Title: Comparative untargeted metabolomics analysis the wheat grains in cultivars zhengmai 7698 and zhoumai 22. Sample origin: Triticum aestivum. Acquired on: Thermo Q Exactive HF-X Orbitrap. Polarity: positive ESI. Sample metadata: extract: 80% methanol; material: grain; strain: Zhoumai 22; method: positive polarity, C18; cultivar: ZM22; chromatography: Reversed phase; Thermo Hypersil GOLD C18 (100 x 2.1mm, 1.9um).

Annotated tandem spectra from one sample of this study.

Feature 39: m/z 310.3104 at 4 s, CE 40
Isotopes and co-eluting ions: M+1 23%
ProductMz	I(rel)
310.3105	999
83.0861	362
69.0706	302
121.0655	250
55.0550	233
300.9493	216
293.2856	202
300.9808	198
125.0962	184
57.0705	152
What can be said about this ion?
Best ion formula, uncertain: C20H40NO+.
Peaks:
55.0550 = C4H7+
57.0705 = C4H9+
69.0706 = C5H9+
83.0861 = C6H11+
125.0962 = C8H13O+ loss of C12H27N
293.2856 = C20H37O+ loss of NH3
310.3105 = precursor

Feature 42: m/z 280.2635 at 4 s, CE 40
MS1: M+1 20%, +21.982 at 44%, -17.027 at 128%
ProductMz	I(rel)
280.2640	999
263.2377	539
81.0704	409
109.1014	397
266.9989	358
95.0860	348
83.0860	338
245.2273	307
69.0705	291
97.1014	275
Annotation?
Composition C18H34NO+; not identified further.
Peaks:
69.0705 = C5H9+
81.0704 = C6H9+ loss of C12H25NO
83.0860 = C6H11+ loss of C12H23NO
95.0860 = C7H11+ loss of C11H23NO
97.1014 = C7H13+ loss of C11H21NO
109.1014 = C8H13+ loss of C10H21NO
245.2273 = C18H29+ loss of H2O + NH3
263.2377 = C18H31O+ loss of NH3
280.2640 = precursor

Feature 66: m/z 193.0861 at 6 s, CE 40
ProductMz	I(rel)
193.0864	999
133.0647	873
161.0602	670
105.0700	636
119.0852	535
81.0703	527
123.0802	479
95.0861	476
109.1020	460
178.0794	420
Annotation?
Composition C11H13O3+; not identified further.
Peaks:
81.0703 = C6H9+ loss of C5H4O3
95.0861 = C7H11+ loss of C4H2O3
105.0700 = C8H9+ loss of C3H4O3
109.1020 = C8H13+ loss of C3O3
119.0852 = C9H11+ loss of C2H2O3
123.0802 = C8H11O+ loss of C3H2O2
133.0647 = C9H9O+ loss of C2H4O2
161.0602 = C10H9O2+ loss of CH4O
193.0864 = precursor

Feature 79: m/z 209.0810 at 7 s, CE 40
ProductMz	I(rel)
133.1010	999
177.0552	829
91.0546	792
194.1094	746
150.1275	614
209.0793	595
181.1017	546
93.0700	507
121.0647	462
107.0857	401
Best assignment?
Composition C11H13O4+; not identified further.
Peaks:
91.0546 = C7H7+ loss of C4H6O4
93.0700 = C7H9+ loss of C4H4O4
107.0857 = C8H11+ loss of C3H2O4
121.0647 = C8H9O+ loss of C3H4O3
177.0552 = C10H9O3+ loss of CH4O
209.0793 = precursor
Candidates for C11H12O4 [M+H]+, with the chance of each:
6% Sinapaldehyde, COc1cc(C=CC=O)cc(OC)c1O
5% Methyl ferulate, COC(=O)C=Cc1ccc(O)c(OC)c1
89% something else

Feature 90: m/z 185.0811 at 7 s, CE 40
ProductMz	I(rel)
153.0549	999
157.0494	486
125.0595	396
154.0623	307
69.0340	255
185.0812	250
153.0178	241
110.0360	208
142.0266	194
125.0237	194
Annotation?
Ion C9H13O4+, likely [M+H]+ of C9H12O4; structure open.
Peaks:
69.0340 = C4H5O+ loss of C5H8O3
110.0360 = C6H6O2+•
125.0237 = C6H5O3+ loss of C3H8O
125.0595 = C7H9O2+ loss of C2H4O2
142.0266 = C6H6O4+•
153.0549 = C8H9O3+ loss of CH4O
154.0623 = C8H10O3+•
157.0494 = C7H9O4+ loss of C2H4
185.0812 = precursor

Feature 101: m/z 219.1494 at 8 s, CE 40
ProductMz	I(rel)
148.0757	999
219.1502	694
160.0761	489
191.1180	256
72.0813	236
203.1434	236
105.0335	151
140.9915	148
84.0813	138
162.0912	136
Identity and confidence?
Ion C13H19N2O+, likely [M+H]+ of C13H18N2O; structure open.
Peaks:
72.0813 = C4H10N+ loss of C9H9NO
84.0813 = C5H10N+ loss of C8H9NO
105.0335 = C7H5O+ loss of C6H14N2
148.0757 = C9H10NO+ loss of C4H9N
160.0761 = C10H10NO+ loss of C3H9N
162.0912 = C10H12NO+ loss of C3H7N
191.1180 = C11H15N2O+ loss of C2H4
219.1502 = precursor
Candidates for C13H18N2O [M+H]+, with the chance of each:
10% CCN1CC2CC(C1)c1cccc(=O)n1C2
90% something else

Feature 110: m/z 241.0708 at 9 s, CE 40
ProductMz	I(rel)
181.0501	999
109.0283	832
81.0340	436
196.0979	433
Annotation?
Composition C11H13O6+; not identified further.
Peaks:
81.0340 = C5H5O+ loss of C6H8O5
109.0283 = C6H5O2+ loss of C5H8O4
181.0501 = C9H9O4+ loss of C2H4O2

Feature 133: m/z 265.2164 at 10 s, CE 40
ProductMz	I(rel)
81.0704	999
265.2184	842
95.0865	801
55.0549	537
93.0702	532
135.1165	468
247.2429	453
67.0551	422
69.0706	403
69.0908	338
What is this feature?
Composition C17H29O2+; not identified further.
Peaks:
55.0549 = C4H7+
67.0551 = C5H7+ loss of C12H22O2
69.0706 = C5H9+ loss of C12H20O2
81.0704 = C6H9+ loss of C11H20O2
93.0702 = C7H9+ loss of C10H20O2
95.0865 = C7H11+ loss of C10H18O2
135.1165 = C10H15+ loss of C7H14O2
265.2184 = precursor

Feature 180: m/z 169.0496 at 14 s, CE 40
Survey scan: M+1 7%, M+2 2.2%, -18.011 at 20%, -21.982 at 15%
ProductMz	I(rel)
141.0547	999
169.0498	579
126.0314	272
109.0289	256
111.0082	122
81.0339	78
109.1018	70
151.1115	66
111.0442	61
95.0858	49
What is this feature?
Ion C8H9O4+, likely [M+H]+ of C8H8O4; structure open.
Peaks:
81.0339 = C5H5O+ loss of C3H4O3
109.0289 = C6H5O2+ loss of C2H4O2
111.0082 = C5H3O3+ loss of C3H6O
111.0442 = C6H7O2+ loss of C2H2O2
126.0314 = C6H6O3+•
141.0547 = C7H9O3+ loss of CO
169.0498 = precursor
Candidates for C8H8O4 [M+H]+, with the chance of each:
30% 2,6-Dimethoxyquinone, COC1=CC(=O)C=C(OC)C1=O
17% 2,5-Dimethoxy-1,4-benzoquinone, COC1=CC(=O)C(OC)=CC1=O
9% 4,5-dimethoxycyclohexa-3,5-diene-1,2-dione, COC1=CC(=O)C(=O)C=C1OC
5% 3,5-dimethoxycyclohexa-3,5-diene-1,2-dione, COC1=CC(=O)C(=O)C(OC)=C1
39% something else

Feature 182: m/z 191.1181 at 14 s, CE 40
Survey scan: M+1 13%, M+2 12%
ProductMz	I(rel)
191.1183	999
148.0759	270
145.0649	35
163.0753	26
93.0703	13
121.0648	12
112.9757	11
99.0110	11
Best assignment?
Composition C11H15N2O+; not identified further. Likely class: Lupin alkaloids. May be an in-source fragment.
Peaks:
93.0703 = C7H9+ loss of C4H6N2O
121.0648 = C8H9O+ loss of C3H6N2
145.0649 = C10H9O+ loss of CH6N2
148.0759 = C9H10NO+ loss of C2H5N
191.1183 = precursor

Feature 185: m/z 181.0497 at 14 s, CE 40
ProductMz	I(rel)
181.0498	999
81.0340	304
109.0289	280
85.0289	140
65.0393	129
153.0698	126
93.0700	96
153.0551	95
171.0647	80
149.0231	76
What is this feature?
Composition C9H9O4+; not identified further. May be an in-source fragment.
Peaks:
65.0393 = C5H5+ loss of C4H4O4
81.0340 = C5H5O+ loss of C4H4O3
85.0289 = C4H5O2+ loss of C5H4O2
93.0700 = C7H9+ loss of C2O4
109.0289 = C6H5O2+ loss of C3H4O2
149.0231 = C8H5O3+ loss of CH4O
153.0551 = C8H9O3+ loss of CO
181.0498 = precursor

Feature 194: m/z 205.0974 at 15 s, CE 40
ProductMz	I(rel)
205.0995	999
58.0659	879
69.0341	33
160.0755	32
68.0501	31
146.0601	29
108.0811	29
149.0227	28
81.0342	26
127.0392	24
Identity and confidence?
Composition C11H13N2O2+; not identified further.
Peaks:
58.0659 = C3H8N+ loss of C8H5NO2
205.0995 = precursor

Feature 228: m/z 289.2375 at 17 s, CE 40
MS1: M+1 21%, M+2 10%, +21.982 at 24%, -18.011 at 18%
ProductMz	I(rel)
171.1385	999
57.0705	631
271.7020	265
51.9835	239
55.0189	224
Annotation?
Composition C16H33O4+; not identified further.
Peaks:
55.0189 = C3H3O+
57.0705 = C4H9+
171.1385 = C10H19O2+ loss of C6H14O2
Candidates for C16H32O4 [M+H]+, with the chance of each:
28% 2-(2-butoxyethoxy)ethyl octanoate, CCCCCCCC(=O)OCCOCCOCCCC
6% 2-(2-butoxyethoxy)ethyl 2-ethyl-4-methylpentanoate, CCCCOCCOCCOC(=O)C(CC)CC(C)C
66% something else

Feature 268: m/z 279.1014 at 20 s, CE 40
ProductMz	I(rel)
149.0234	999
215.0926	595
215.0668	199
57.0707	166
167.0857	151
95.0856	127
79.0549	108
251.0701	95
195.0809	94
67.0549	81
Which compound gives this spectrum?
Composition C18H15O3+; not identified further.
Peaks:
67.0549 = C5H7+
79.0549 = C6H7+
149.0234 = C8H5O3+ loss of C10H10
167.0857 = C13H11+ loss of C5H4O3
195.0809 = C14H11O+ loss of C4H4O2
251.0701 = C16H11O3+ loss of C2H4

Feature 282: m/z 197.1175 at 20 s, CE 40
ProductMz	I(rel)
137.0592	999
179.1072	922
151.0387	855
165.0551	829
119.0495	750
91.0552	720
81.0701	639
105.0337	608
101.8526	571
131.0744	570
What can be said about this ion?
Composition C11H17O3+; not identified further.
Peaks:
81.0701 = C6H9+ loss of C5H8O3
91.0552 = C7H7+ loss of C4H10O3
105.0337 = C7H5O+ loss of C4H12O2
119.0495 = C8H7O+ loss of C3H10O2
137.0592 = C8H9O2+ loss of C3H8O
179.1072 = C11H15O2+ loss of H2O
Candidates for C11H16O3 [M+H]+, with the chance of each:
20% Angupyrone C, Cc1ccc(CCCC(C)O)oc1=O
4% 7R-hydroxymucidone, CC(C)Cc1ccc(C(C)O)oc1=O
76% something else

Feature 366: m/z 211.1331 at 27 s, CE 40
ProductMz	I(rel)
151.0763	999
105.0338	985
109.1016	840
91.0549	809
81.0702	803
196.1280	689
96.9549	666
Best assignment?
Composition C12H19O3+; not identified further.
Peaks:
81.0702 = C6H9+ loss of C6H10O3
91.0549 = C7H7+ loss of C5H12O3
105.0338 = C7H5O+ loss of C5H14O2
109.1016 = C8H13+ loss of C4H6O3
151.0763 = C9H11O2+ loss of C3H8O

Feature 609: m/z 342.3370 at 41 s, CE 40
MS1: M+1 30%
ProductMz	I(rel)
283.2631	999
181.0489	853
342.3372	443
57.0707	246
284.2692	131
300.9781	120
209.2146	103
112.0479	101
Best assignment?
Composition C21H44NO2+; not identified further.
Peaks:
57.0707 = C4H9+
283.2631 = C18H35O2+ loss of C3H9N
342.3372 = precursor
Candidates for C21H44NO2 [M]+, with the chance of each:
13% hexadecanoylcholine, CCCCCCCCCCCCCCCC(=O)OCC[N+](C)(C)C
87% something else

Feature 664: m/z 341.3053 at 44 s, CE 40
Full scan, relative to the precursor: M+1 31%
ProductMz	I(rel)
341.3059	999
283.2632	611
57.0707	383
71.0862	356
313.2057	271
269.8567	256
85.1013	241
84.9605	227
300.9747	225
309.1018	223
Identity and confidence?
Composition C21H41O3+; not identified further.
Peaks:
57.0707 = C4H9+
71.0862 = C5H11+
85.1013 = C6H13+
283.2632 = C18H35O2+ loss of C3H6O
341.3059 = precursor

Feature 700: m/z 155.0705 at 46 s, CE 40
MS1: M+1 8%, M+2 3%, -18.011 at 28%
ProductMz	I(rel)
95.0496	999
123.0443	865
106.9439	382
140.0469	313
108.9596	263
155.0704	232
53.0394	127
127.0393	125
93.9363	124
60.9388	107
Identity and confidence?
Composition C8H11O3+; not identified further. May be an in-source fragment.
Peaks:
53.0394 = C4H5+ loss of C4H6O3
95.0496 = C6H7O+ loss of C2H4O2
123.0443 = C7H7O2+ loss of CH4O
127.0393 = C6H7O3+ loss of C2H4
140.0469 = C7H8O3+•
155.0704 = precursor

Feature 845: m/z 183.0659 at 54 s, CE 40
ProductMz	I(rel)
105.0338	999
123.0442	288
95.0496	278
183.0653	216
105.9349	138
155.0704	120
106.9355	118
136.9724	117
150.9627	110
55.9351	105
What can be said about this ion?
Composition C9H11O4+; not identified further.
Peaks:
95.0496 = C6H7O+ loss of C3H4O3
105.0338 = C7H5O+ loss of C2H6O3
123.0442 = C7H7O2+ loss of C2H4O2
155.0704 = C8H11O3+ loss of CO
183.0653 = precursor
